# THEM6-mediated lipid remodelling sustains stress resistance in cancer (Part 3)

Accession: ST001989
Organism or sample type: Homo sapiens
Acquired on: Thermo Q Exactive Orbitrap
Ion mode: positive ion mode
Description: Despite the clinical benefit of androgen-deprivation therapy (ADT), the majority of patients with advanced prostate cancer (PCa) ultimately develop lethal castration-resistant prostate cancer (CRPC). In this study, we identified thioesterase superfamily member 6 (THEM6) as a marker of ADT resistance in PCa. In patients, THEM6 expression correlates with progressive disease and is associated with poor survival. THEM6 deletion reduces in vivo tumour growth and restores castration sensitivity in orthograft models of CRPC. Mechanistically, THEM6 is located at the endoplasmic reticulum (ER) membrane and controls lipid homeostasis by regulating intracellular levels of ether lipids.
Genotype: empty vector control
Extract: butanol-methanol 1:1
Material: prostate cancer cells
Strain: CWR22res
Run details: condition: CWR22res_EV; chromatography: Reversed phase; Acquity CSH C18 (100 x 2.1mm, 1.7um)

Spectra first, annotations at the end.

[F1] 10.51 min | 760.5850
184.0727	100	C5H15NO4P+
619.5624	9	C40H75O4+
184.0488	1
184.0965	1
615.8378	1
374.3858	1
533.4131	1
86.0961	1
134.1082	1
[F2] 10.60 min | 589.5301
59.0605	100	C2H7N2+
415.9550	17
410.3456	15
346.2407	14
174.1710	14
[F3] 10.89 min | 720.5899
184.0722	100	C5H15NO4P+
579.5668	64	C38H75O3+
605.5464	58	C39H73O4+
322.3153	22
140.8674	21
168.7964	21
[F4] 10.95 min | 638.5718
339.2880	100	C21H39O3+
603.5327	80	C39H71O4+ loss of H2O + NH3
337.2721	62	C21H37O3+
341.3032	40	C21H41O3+
313.2731	21	C19H37O3+
81.0697	13	C6H9+
365.3021	12	C23H41O3+
223.8620	9
130.1304	9
361.2931	9	C20H41O5+
422.9764	9
[F5] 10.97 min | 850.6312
709.6108	100	C47H81O4+
262.9062	83
360.8822	62
184.0730	48	C5H15NO4P+
423.3812	38	C27H51O3+
751.1293	23
284.3289	21	C19H42N+
516.0170	19
174.1703	18
130.0268	16	CH9NO4P+
64.8871	15
[F6] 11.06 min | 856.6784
184.0728	100	C5H15NO4P+
635.8800	11
453.9345	8
197.9578	8
210.8030	8
[F7] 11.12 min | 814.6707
184.0727	100	C5H15NO4P+
264.2680	29	C18H34N+
616.5954	26
634.6110	9	C41H80NO3+
463.5597	8
407.3761	8
714.9249	8
160.2078	7
[F8] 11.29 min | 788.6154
184.0726	100	C5H15NO4P+
741.1619	7
780.2377	7
55.0515	5
56.0524	5
66.9643	5
66.0170	4
[F9] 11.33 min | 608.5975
250.2512	100	C17H32N+
236.2355	36	C16H30N+
590.5839	28	C39H76NO2+ loss of H2O
357.1596	15
238.2510	15	C16H32N+
553.7550	14
166.1199	14
264.2686	13	C18H34N+
203.1946	13
[F10] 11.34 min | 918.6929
184.0728	100	C5H15NO4P+
599.8075	28
488.6956	23
588.9833	22
153.8689	19
[F11] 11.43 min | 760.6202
619.6005	100	C41H79O3+
184.0724	58	C5H15NO4P+
71.0853	27	C5H11+
57.0700	20	C4H9+
57.0335	15	C3H5O+
85.1010	12	C6H13+
275.1116	6
75.1021	5
[F12] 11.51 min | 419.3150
71.0854	100	C5H11+
149.0231	64	C8H5O3+
57.0702	50	C4H9+
85.1009	41	C6H13+
112.0927	18
119.0128	17
54.0840	15
[F13] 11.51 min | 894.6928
184.0726	100	C5H15NO4P+
341.3509	12
608.6145	7
711.7286	7
894.6821	7	C52H97NO8P+ precursor
342.3508	6
303.9530	6
228.1657	5
193.1087	5
[F14] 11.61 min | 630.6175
264.2673	100	C18H34N+
282.2780	15	C18H36NO+
243.1207	14
125.0263	14
412.3404	13
185.1455	13
56.9234	10
[F15] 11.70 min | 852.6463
711.6216	100
425.3964	33	C27H53O3+
184.0721	16	C5H15NO4P+
552.1506	14
292.9666	13
101.1341	12
304.8191	12
228.1176	12
247.0623	11	C16H9NO2+•
64.0326	11
79.0207	10
[F16] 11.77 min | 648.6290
262.2519	100	C18H32N+
630.6154	23	C42H80NO2+ loss of H2O
264.2676	20	C18H34N+
280.2622	13	C18H34NO+
612.6046	9	C42H78NO+ loss of 2 H2O
250.2517	8	C17H32N+
600.6010	3
282.2785	3
60.0444	2
368.3859	1
70.0689	1
558.3858	1
406.0160	1
134.1119	1
60.9305	1
153.0522	1
262.2286	1
[F17] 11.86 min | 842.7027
184.0734	100	C5H15NO4P+
264.2672	33	C18H34N+
655.5231	27
339.8164	23
170.7935	22
421.7319	22
82.9179	21
220.2584	19
137.0063	18
90.9758	17
[F18] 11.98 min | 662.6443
264.2672	100	C18H34N+
644.6279	38
278.2815	23
282.2761	16
487.4714	16	C33H61NO+•
162.1001	12
172.0768	11
440.2980	11
125.8367	11
116.9597	10
145.9981	10
[F19] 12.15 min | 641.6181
59.0605	100	C2H7N2+
500.9149	5
639.8557	5
75.0543	4	C2H7N2O+
113.9678	4
57.9062	3
[F20] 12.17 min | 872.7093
184.0726	100	C5H15NO4P+
872.7064	8	C50H99NO8P+ precursor
86.0960	1
[F21] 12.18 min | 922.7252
184.0729	100	C5H15NO4P+
624.0952	15
212.2123	13
487.4160	12	C35H53N+•
622.2944	12
395.9990	12
114.9502	11
[F22] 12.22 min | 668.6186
633.5814	100	C41H77O4+ loss of H2O + NH3
339.2882	55	C21H39O3+
367.3187	47	C23H43O3+
341.3039	46	C21H41O3+
369.3332	39
313.2720	34	C19H37O3+
395.3498	30	C25H47O3+
381.3157	17
168.1297	14
59.0604	13
97.9901	13
93.0761	12

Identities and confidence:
F1 (760.5850): Ion formula C42H83NO8P+; adduct and structure open.
F2 (589.5301): Ion formula C37H69N2O3+; adduct and structure open. This ion alone may not settle the call.
F3 (720.5899): Ion formula C40H83NO7P+; adduct and structure open. Likely class: Glycerophospholipids.
F4 (638.5718): Level 3: DG 36:2 | C39H72O5 | [M+NH4]+.
F5 (850.6312): Ion formula C49H89NO8P+; adduct and structure open. Likely class: Glycerophospholipids.
F6 (856.6784): Ion formula C49H95NO8P+; adduct and structure open. Likely class: Glycerophospholipids.
F7 (814.6707): Precursor ion composition C47H93NO7P+; no structure assigned.
F8 (788.6154): phosphatidylcholine; PC 36:1; C44H86NO8P; [M+H]+. Sum composition; the individual chains are not resolved.
F9 (608.5975): Likely formula C39H77NO3 ([M+H]+, ion C39H78NO3+).
F10 (918.6929): Fragments are those of a phosphatidylcholine. Mass fits PC 46:6, C54H96NO8P, as [M+H]+. Only the total of carbons and double bonds is known.
F11 (760.6202): Ion formula C43H87NO7P+; adduct and structure open. Likely class: Glycerophospholipids.
F12 (419.3150): Formula C26H42O4 ([M+H]+), rings plus double bonds: 6. No structure assigned.
F13 (894.6928): [M+H]+ of PC 44:4, C52H96NO8P (rule-based lipid annotation). Sum composition; the individual chains are not resolved.
F14 (630.6175): Best ion formula, uncertain: C42H80NO2+. Likely class: Sphingolipids.
F15 (852.6463): Level 4: C49H91NO8P+.
F16 (648.6290): Likely formula C42H81NO3 ([M+H]+, ion C42H82NO3+). Likely class: Fatty Acyls.
F17 (842.7027): Level 4: C49H97NO7P+.
F18 (662.6443): [M+H]+ of Cer 18:1;O2/25:1, C43H83NO3 (rule-based lipid annotation). Double-bond positions are not determined.
F19 (641.6181): Ion formula C39H81N2O4+; adduct and structure open. This ion alone may not settle the call.
F20 (872.7093): Likely formula C50H98NO8P ([M+H]+, ion C50H99NO8P+). Likely class: Glycerophospholipids.
F21 (922.7252): [M+H]+ of PC 46:4, C54H100NO8P (rule-based lipid annotation). Only the total of carbons and double bonds is known.
F22 (668.6186): [M+NH4]+ of DG 38:1, C41H78O5 (rule-based lipid annotation). Only the total of carbons and double bonds is known.
